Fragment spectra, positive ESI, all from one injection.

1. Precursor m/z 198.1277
'54.995' '4.0', '66.051' '3.8', '74.097' '21.9', '91.054' '100.0' <C7H7+>, '115.964' '5.6', '133.976' '5.7', '156.175' '6.8', '163.193' '4.6', '198.128' '17.1' <C14H16N+ precursor>
Interpretation: Composition C14H16N+; not identified further. Class: Benzene and substituted derivatives. (p = 1.00). Retention time: 335 s.

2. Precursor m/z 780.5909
'67.055' '13.2' <C5H7+>, '69.070' '10.8' <C5H9+>, '72.030' '7.5', '79.054' '7.5' <C6H7+>, '81.070' '29.8' <C6H9+>, '91.054' '7.4' <C7H7+>, '91.909' '8.8', '93.070' '17.6' <C7H9+>, '95.086' '41.7' <C7H11+>, '107.085' '8.4' <C8H11+>, '294.317' '12.3' <C20H40N+>, '364.426' '8.3', '389.305' '100.0' <C25H41O3+>, '392.293' '33.7', '698.667' '8.9', '732.821' '8.4'
Interpretation: Composition C45H83NO7P+; not identified further. (p = 1.00). Retention time: 343 s.

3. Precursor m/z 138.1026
'56.050' '4.7' <C3H6N+ (C4H6N2 lost)>, '56.943' '2.0', '57.045' '2.1' <C2H5N2+ (C5H7N lost)>, '69.045' '0.6' <C3H5N2+ (C4H7N lost)>, '70.066' '0.5' <C4H8N+ (C3H4N2 lost)>, '72.937' '3.7', '80.050' '1.3' <C5H6N+ (C2H6N2 lost)>, '83.061' '0.8' <C4H7N2+ (C3H5N lost)>, '90.948' '1.4', '95.060' '1.4' <C5H7N2+ (C2H5N lost)>, '96.055' '0.6' <C4H6N3+ (C3H6 lost)>, '96.081' '3.1' <C6H10N+ (CH2N2 lost)>, '97.076' '6.6' <C5H9N2+ (C2H3N lost)>, '98.060' '1.4', '98.071' '1.2' <C4H8N3+ (C3H4 lost)>, '98.096' '2.1' <C6H12N+ (CN2 lost)>, '110.071' '1.9' <C5H8N3+ (C2H4 lost)>, '111.092' '1.6' <C6H11N2+ (HCN lost)>, '113.964' '3.6', '121.076' '3.1' <C7H9N2+ (NH3 lost)>, '122.096' '0.7', '138.102' '100.0' <C7H12N3+ precursor>
Interpretation: Composition C7H12N3+; not identified further. (p = 1.00). Retention time: 344 s.

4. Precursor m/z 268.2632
'55.055' '11.0' <C4H7+>, '57.070' '26.8' <C4H9+>, '60.045' '26.7' <C2H6NO+>, '69.070' '53.2' <C5H9+>, '71.086' '11.0' <C5H11+>, '83.086' '32.9' <C6H11+>, '84.871' '5.0', '85.101' '5.8' <C6H13+>, '90.977' '32.0', '97.101' '25.5' <C7H13+>, '111.117' '21.3' <C8H15+>, '125.133' '7.8' <C9H17+>, '157.845' '5.2', '182.916' '5.5', '226.253' '55.8' <C15H32N+ (C2H2O lost)>, '268.263' '100.0' <C17H34NO+ precursor>
Interpretation: Ion formula probably C17H34NO+. (p = 0.88). Retention time: 346 s.

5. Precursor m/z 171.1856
'72.045' '6.8', '72.081' '6.4' <C4H10N+ (C6H13N lost)>, '89.071' '7.5', '100.112' '100.0' <C6H14N+ (C4H9N lost)>, '101.116' '2.6', '128.144' '21.0' <C8H18N+ (C2H5N lost)>, '129.102' '3.0', '130.159' '7.9' <C8H20N+ (C2H3N lost)>, '148.978' '8.2', '149.072' '2.6', '171.186' '6.2' <C10H23N2+ precursor>
Interpretation: Composition C10H23N2+; not identified further. (p = 0.98). Retention time: 348 s.

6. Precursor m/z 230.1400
'58.066' '10.6' <C3H8N+>, '62.061' '1.1', '71.968' '0.5', '82.066' '0.7', '107.061' '3.6' <C6H7N2+>, '109.076' '0.6', '124.087' '1.0' <C6H10N3+>, '147.092' '2.0' <C9H11N2+ (C3H5N3 lost)>, '148.087' '23.7' <C8H10N3+ (C4H6N2 lost)>, '149.072' '3.1', '149.083' '3.8' <C7H9N4+ (C5H7N lost)>, '172.087' '5.4' <C10H10N3+ (C2H6N2 lost)>, '173.083' '0.7', '188.094' '0.7', '188.119' '3.2' <C11H14N3+ (CH2N2 lost)>, '189.076' '0.6', '189.114' '17.4' <C10H13N4+ (C2H3N lost)>, '190.097' '1.3', '190.124' '1.0', '212.237' '0.9', '213.115' '4.1' <C12H13N4+ (NH3 lost)>, '230.141' '100.0' <C12H16N5+ precursor>
Interpretation: Composition C12H16N5+; not identified further. Class: Diazines. (p = 1.00). Retention time: 349 s.

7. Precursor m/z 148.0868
'64.928' '2.2', '66.034' '6.2' <C4H4N+ (C4H6N2 lost)>, '67.029' '1.3' <C3H3N2+ (C5H7N lost)>, '80.050' '1.3' <C5H6N+ (C3H4N2 lost)>, '105.954' '0.8', '106.065' '0.6', '106.905' '1.6', '107.060' '14.6' <C6H7N2+ (C2H3N lost)>, '108.056' '0.8' <C5H6N3+ (C3H4 lost)>, '108.081' '0.7' <C7H10N+ (CN2 lost)>, '121.076' '1.6' <C7H9N2+ (HCN lost)>, '123.964' '6.5', '124.968' '5.3', '125.071' '1.2', '132.081' '0.6', '148.087' '100.0' <C8H10N3+ precursor>
Interpretation: Composition C8H10N3+; not identified further. Possibly formed in the source. (p = 1.00). Retention time: 350 s.

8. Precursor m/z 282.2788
'55.055' '9.1' <C4H7+>, '57.070' '13.4' <C4H9+>, '60.045' '19.8' <C2H6NO+>, '69.070' '29.3' <C5H9+>, '71.086' '14.6' <C5H11+>, '83.086' '28.3' <C6H11+>, '85.101' '4.6' <C6H13+>, '97.101' '21.6' <C7H13+>, '111.117' '15.3' <C8H15+>, '113.965' '2.7', '190.873' '3.6', '208.884' '13.3', '213.888' '16.4', '218.868' '10.5', '224.879' '2.8', '231.899' '32.6', '236.879' '14.1', '240.269' '47.8' <C16H34N+ (C2H2O lost)>, '241.272' '3.0', '241.885' '19.5', '259.894' '13.9', '282.278' '100.0' <C18H36NO+ precursor>
Interpretation: Composition C18H36NO+; not identified further. (p = 1.00). Retention time: 352 s.
Structure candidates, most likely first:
  CCCCCCC=CCCCCCCCCNC(C)=O as [M+H]+ (in silico) (0.09)
  N-[(2S,3R)-3-hydroxyhexadecan-2-yl]acetamide, CCCCCCCCCCCCCC(O)C(C)NC(C)=O as [M+H-H2O]+ (0.03)
  other (0.88)

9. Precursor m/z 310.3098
'55.005' '2.4', '55.055' '6.4' <C4H7+>, '57.070' '22.6' <C4H9+>, '60.045' '19.5' <C2H6NO+>, '67.082' '2.8', '69.070' '25.5' <C5H9+>, '71.086' '15.1' <C5H11+>, '83.086' '35.3' <C6H11+>, '85.101' '15.3' <C6H13+>, '90.977' '5.5', '97.101' '18.6' <C7H13+>, '111.117' '16.7' <C8H15+>, '174.165' '3.8', '176.024' '4.1', '184.889' '12.2', '268.299' '41.5' <C18H38N+ (C2H2O lost)>, '269.304' '4.2', '297.696' '3.1', '310.309' '100.0' <C20H40NO+ precursor>
Interpretation: Composition C20H40NO+; not identified further. (p = 1.00). Retention time: 352 s.
Structure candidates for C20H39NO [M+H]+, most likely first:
  N-[(Z)-octadec-9-enyl]acetamide, CCCCCCCCC=CCCCCCCCCNC(C)=O (0.30)
  other (0.70)

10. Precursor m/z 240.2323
'55.055' '9.7' <C4H7+>, '57.070' '7.6' <C4H9+>, '58.065' '4.7' <C3H8N+>, '60.045' '35.4' <C2H6NO+>, '69.070' '44.8' <C5H9+>, '83.086' '31.5' <C6H11+>, '85.101' '5.5' <C6H13+>, '90.977' '10.4', '97.101' '29.8' <C7H13+>, '99.897' '5.4', '111.117' '11.9' <C8H15+>, '125.132' '4.7' <C9H17+>, '163.834' '5.3', '181.047' '6.1', '198.222' '51.3' <C13H28N+ (C2H2O lost)>, '206.888' '8.1', '240.232' '100.0' <C15H30NO+ precursor>
Interpretation: Composition C15H30NO+; not identified further. (p = 1.00). Retention time: 352 s.

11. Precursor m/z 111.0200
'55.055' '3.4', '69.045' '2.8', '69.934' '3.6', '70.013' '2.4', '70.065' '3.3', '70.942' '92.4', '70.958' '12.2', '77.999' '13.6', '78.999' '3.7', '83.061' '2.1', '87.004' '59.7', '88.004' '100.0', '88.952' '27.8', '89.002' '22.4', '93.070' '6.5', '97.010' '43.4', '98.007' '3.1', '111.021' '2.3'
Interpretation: No annotation. Retention time: 600 s.

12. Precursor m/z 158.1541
'57.070' '10.0' <C4H9+>, '76.933' '4.9', '94.944' '1.3', '102.091' '42.5' <C5H12NO+ (C4H8 lost)>, '103.095' '1.0', '115.964' '1.2', '116.107' '1.3', '117.960' '14.3', '135.970' '2.9', '158.154' '100.0' <C9H20NO+ precursor>
Interpretation: C9H20NO+; most likely C9H19NO as [M+H]+. No structure assigned. (p = 0.91). Retention time: 619 s.

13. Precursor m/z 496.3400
'51.046' '2.0', '52.026' '2.4', '60.081' '3.8', '65.883' '2.8', '71.010' '2.5', '86.097' '14.6' <C5H12N+>, '104.107' '78.0' <C5H14NO+>, '115.992' '3.4', '154.836' '3.0', '184.074' '100.0' <C5H15NO4P+>, '185.077' '2.7', '478.332' '3.4', '496.337' '6.4' <C24H51NO7P+ precursor>
Interpretation: Level 3: LPC 16:0 | C24H50NO7P | [M+H]+. Retention time: 629 s.

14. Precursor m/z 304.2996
'58.066' '15.5' <C3H8N+>, '84.046' '1.5', '91.054' '48.8' <C7H7+>, '143.174' '2.0', '212.237' '23.7' <C14H30N+ (C7H8 lost)>, '258.888' '3.3', '304.300' '100.0' <C21H38N+ precursor>
Interpretation: [M]+ of C21H38N: Benzododecinium, CCCCCCCCCCCC[N+](C)(C)Cc1ccccc1, or an isomer much like it. Class: Benzene and substituted derivatives. (p = 0.96). Retention time: 631 s.
Structure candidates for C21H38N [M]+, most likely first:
  Benzododecinium, CCCCCCCCCCCC[N+](C)(C)Cc1ccccc1 (0.48)
  other (0.52)

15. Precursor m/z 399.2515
'55.055' '40.5' <C4H7+>, '57.070' '100.0' <C4H9+>, '59.050' '10.0' <C3H7O+>, '83.086' '37.1' <C6H11+>, '98.984' '22.3' <H4O4P+>, '101.096' '49.9' <C6H13O+>, '125.000' '8.5' <C2H6O4P+>, '143.011' '15.2' <C2H8O5P+>, '184.074' '7.4', '199.073' '91.5' <C6H16O5P+>, '200.077' '3.4', '264.269' '4.7', '299.162' '27.2' <C12H28O6P+>, '399.251' '3.5' <C18H40O7P+ precursor>
Interpretation: [M+H]+ of C18H39O7P: Tri(butoxyethyl)phosphate, CCCCOCCOP(=O)(OCCOCCCC)OCCOCCCC, or an isomer much like it. Class: Organic phosphoric acids and derivatives. (p = 0.96). Retention time: 633 s.
Structure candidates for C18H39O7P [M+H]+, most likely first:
  Tri(butoxyethyl)phosphate, CCCCOCCOP(=O)(OCCOCCCC)OCCOCCCC (0.48)
  other (0.52)

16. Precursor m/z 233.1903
'57.070' '3.5' <C4H9+>, '109.102' '2.5' <C8H13+>, '177.165' '2.2' <C13H21+ (C3H4O lost)>, '178.132' '2.2', '217.159' '10.8' <C15H21O+ (CH4 lost)>, '233.190' '100.0' <C16H25O+ precursor>
Interpretation: Composition C16H25O+; not identified further. (p = 0.98). Retention time: 635 s.
Structure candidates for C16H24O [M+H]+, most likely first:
  1-(3,5-ditert-butylphenyl)ethanone, CC(=O)c1cc(C(C)(C)C)cc(C(C)(C)C)c1 (0.13)
  2,6-ditert-butyl-4-ethenylphenol, C=Cc1cc(C(C)(C)C)c(O)c(C(C)(C)C)c1 (0.06)
  other (0.81)

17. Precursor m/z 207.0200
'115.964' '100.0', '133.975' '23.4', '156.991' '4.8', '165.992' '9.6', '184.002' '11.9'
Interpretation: No annotation. Retention time: 653 s.

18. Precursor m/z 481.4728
'116.071' '6.4' <C5H10NO2+>, '225.233' '14.6' <C14H29N2+>, '226.217' '100.0' <C14H28NO+>, '243.244' '21.2' <C14H31N2O+>, '244.021' '6.0', '281.296' '12.2' <C18H37N2+>, '282.279' '74.4' <C18H36NO+>, '299.304' '13.0' <C18H39N2O+>, '332.300' '6.7', '356.290' '6.4'
Interpretation: C30H61N2O2+; most likely C30H60N2O2 as [M+H]+. No structure assigned. (p = 0.95). Retention time: 693 s.
Structure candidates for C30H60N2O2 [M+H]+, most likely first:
  CCCCCCCCCCCCCCCC(=O)NCCNC(=O)CCCCCCCCCCC (in silico) (0.18)
  other (0.82)

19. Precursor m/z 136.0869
'69.045' '3.3' <C3H5N2+ (C4H5N lost)>, '94.065' '4.1' <C6H8N+ (CH2N2 lost)>, '95.061' '5.7' <C5H7N2+ (C2H3N lost)>, '96.068' '5.6', '109.076' '42.4' <C6H9N2+ (HCN lost)>, '136.087' '100.0' <C7H10N3+ precursor>
Interpretation: Composition C7H10N3+; not identified further. (p = 1.00). Retention time: 716 s.

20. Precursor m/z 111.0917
'69.045' '1.8' <C3H5N2+ (C3H6 lost)>, '70.029' '0.9', '70.065' '15.1' <C4H8N+ (C2H3N lost)>, '83.061' '1.5' <C4H7N2+ (C2H4 lost)>, '88.004' '11.2', '89.002' '2.4', '94.065' '1.1' <C6H8N+ (NH3 lost)>, '97.010' '2.7', '98.007' '1.1', '111.092' '100.0' <C6H11N2+ precursor>
Interpretation: Composition C6H11N2+; not identified further. (p = 1.00). Retention time: 822 s.

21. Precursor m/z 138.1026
'56.050' '4.7' <C3H6N+ (C4H6N2 lost)>, '56.943' '1.8', '57.045' '2.9' <C2H5N2+ (C5H7N lost)>, '70.065' '0.6' <C4H8N+ (C3H4N2 lost)>, '72.938' '4.2', '80.050' '1.3' <C5H6N+ (C2H6N2 lost)>, '81.070' '0.6' <C6H9+ (CH3N3 lost)>, '83.061' '0.6' <C4H7N2+ (C3H5N lost)>, '90.948' '1.8', '94.065' '0.6' <C6H8N+ (CH4N2 lost)>, '95.060' '1.2' <C5H7N2+ (C2H5N lost)>, '96.081' '2.6' <C6H10N+ (CH2N2 lost)>, '97.076' '7.0' <C5H9N2+ (C2H3N lost)>, '98.060' '1.4', '98.071' '1.5' <C4H8N3+ (C3H4 lost)>, '98.096' '2.3' <C6H12N+ (CN2 lost)>, '110.071' '1.8' <C5H8N3+ (C2H4 lost)>, '111.056' '1.1', '111.092' '1.6' <C6H11N2+ (HCN lost)>, '113.964' '4.0', '121.076' '3.8' <C7H9N2+ (NH3 lost)>, '138.103' '100.0' <C7H12N3+ precursor>
Interpretation: Composition C7H12N3+; not identified further. (p = 1.00). Retention time: 825 s.

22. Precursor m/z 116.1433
'56.050' '3.2', '58.066' '1.2', '70.065' '2.2', '71.086' '1.1', '72.056' '2.0', '72.081' '4.6' <C4H10N+ (C3H8 lost)>, '73.076' '2.7', '74.060' '1.0', '74.097' '42.1' <C4H12N+ (C3H6 lost)>, '74.938' '1.1', '75.100' '1.5', '81.070' '2.2', '85.040' '2.4', '98.071' '1.9', '98.096' '20.1', '116.143' '100.0' <C7H18N+ precursor>
Interpretation: C7H18N+; most likely C7H17N as [M+H]+. No structure assigned. Class: Organonitrogen compounds. (p = 0.97). Retention time: 826 s.
Structure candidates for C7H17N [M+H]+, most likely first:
  N,N-diethylpropan-2-amine, CCN(CC)C(C)C (0.05)
  CCCN(CC)CC (0.05)
  other (0.90)

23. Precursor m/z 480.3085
'55.055' '3.4', '57.070' '4.8' <C4H9+>, '67.055' '5.6' <C5H7+>, '69.070' '17.5' <C5H9+>, '71.086' '3.2', '81.070' '6.8' <C6H9+>, '83.086' '16.0' <C6H11+>, '95.085' '6.9' <C7H11+>, '97.101' '4.6' <C7H13+>, '107.085' '3.1', '109.102' '3.9', '121.101' '4.4' <C9H13+>, '135.116' '4.8' <C10H15+>, '151.148' '3.3', '261.860' '3.3', '265.254' '4.9' <C18H33O+>, '339.290' '100.0' <C21H39O3+>, '340.294' '6.3'
Interpretation: Level 3: LPE 18:1 | C23H46NO7P | [M+H]+. Double-bond position and branching are not determined. Retention time: 826 s.

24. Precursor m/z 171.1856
'59.061' '3.0', '72.045' '5.1', '72.081' '7.0' <C4H10N+ (C6H13N lost)>, '89.071' '7.2', '100.112' '100.0' <C6H14N+ (C4H9N lost)>, '101.115' '3.4', '111.092' '3.2', '128.143' '23.1' <C8H18N+ (C2H5N lost)>, '130.159' '4.0' <C8H20N+ (C2H3N lost)>, '148.977' '6.7', '171.185' '5.1' <C10H23N2+ precursor>
Interpretation: Composition C10H23N2+; not identified further. (p = 0.98). Retention time: 828 s.

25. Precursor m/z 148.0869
'64.928' '1.8', '66.034' '6.5' <C4H4N+ (C4H6N2 lost)>, '67.030' '1.3' <C3H3N2+ (C5H7N lost)>, '80.050' '1.2' <C5H6N+ (C3H4N2 lost)>, '105.954' '0.6', '106.065' '0.5', '106.904' '1.3', '107.060' '14.0' <C6H7N2+ (C2H3N lost)>, '108.056' '0.8' <C5H6N3+ (C3H4 lost)>, '108.081' '0.7' <C7H10N+ (CN2 lost)>, '121.076' '2.0' <C7H9N2+ (HCN lost)>, '123.964' '5.3', '124.968' '3.4', '125.071' '1.5', '132.081' '0.7', '148.087' '100.0' <C8H10N3+ precursor>
Interpretation: Composition C8H10N3+; not identified further. Possibly formed in the source. (p = 1.00). Retention time: 830 s.

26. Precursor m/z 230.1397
'58.066' '9.3' <C3H8N+>, '59.061' '0.7', '62.061' '1.6', '82.065' '0.7', '107.061' '2.3' <C6H7N2+>, '124.087' '1.9' <C6H10N3+>, '147.092' '0.7', '148.087' '22.9' <C8H10N3+ (C4H6N2 lost)>, '149.071' '2.6', '149.083' '2.9' <C7H9N4+ (C5H7N lost)>, '171.093' '0.6', '172.087' '5.1' <C10H10N3+ (C2H6N2 lost)>, '173.082' '0.6', '187.097' '0.5', '188.119' '2.2' <C11H14N3+ (CH2N2 lost)>, '189.075' '0.9', '189.113' '13.3' <C10H13N4+ (C2H3N lost)>, '190.097' '1.5', '212.237' '1.0', '213.115' '2.4', '230.141' '100.0' <C12H16N5+ precursor>
Interpretation: Composition C12H16N5+; not identified further. Class: Diazines. (p = 1.00). Retention time: 830 s.

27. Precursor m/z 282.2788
'55.055' '14.4' <C4H7+>, '57.070' '18.8' <C4H9+>, '60.045' '28.9' <C2H6NO+>, '64.978' '2.5', '69.070' '29.2' <C5H9+>, '71.086' '12.8' <C5H11+>, '83.086' '34.7' <C6H11+>, '85.101' '9.4' <C6H13+>, '90.977' '3.0', '97.101' '22.8' <C7H13+>, '111.117' '12.9' <C8H15+>, '206.867' '3.3', '208.884' '17.8', '213.889' '16.0', '218.868' '11.8', '224.878' '3.0', '231.900' '26.0', '236.879' '19.6', '240.269' '55.0' <C16H34N+ (C2H2O lost)>, '241.883' '16.9', '259.894' '13.5', '282.278' '100.0' <C18H36NO+ precursor>
Interpretation: Composition C18H36NO+; not identified further. (p = 1.00). Retention time: 831 s.
Structure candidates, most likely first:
  CCCCCCC=CCCCCCCCCNC(C)=O as [M+H]+ (in silico) (0.09)
  N-[(2S,3R)-3-hydroxyhexadecan-2-yl]acetamide, CCCCCCCCCCCCCC(O)C(C)NC(C)=O as [M+H-H2O]+ (0.03)
  other (0.88)

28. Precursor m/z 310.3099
'55.055' '5.3' <C4H7+>, '57.070' '16.1' <C4H9+>, '60.045' '15.8' <C2H6NO+>, '69.070' '28.4' <C5H9+>, '71.086' '11.7' <C5H11+>, '81.099' '2.8', '83.086' '31.3' <C6H11+>, '85.101' '4.3' <C6H13+>, '90.977' '7.1', '97.101' '24.4' <C7H13+>, '99.058' '2.7', '111.117' '17.8' <C8H15+>, '161.121' '3.0', '184.889' '5.0', '268.300' '37.2' <C18H38N+ (C2H2O lost)>, '272.090' '3.1', '290.215' '2.9', '298.266' '2.9', '299.255' '3.1', '310.310' '100.0' <C20H40NO+ precursor>
Interpretation: Composition C20H40NO+; not identified further. (p = 1.00). Retention time: 832 s.
Structure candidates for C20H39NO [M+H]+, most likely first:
  N-[(Z)-octadec-9-enyl]acetamide, CCCCCCCCC=CCCCCCCCCNC(C)=O (0.30)
  other (0.70)

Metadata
MS platform: Q Exactive
Run type: blank
Data set: ABX 3D Mouse Plates 22-28
MassIVE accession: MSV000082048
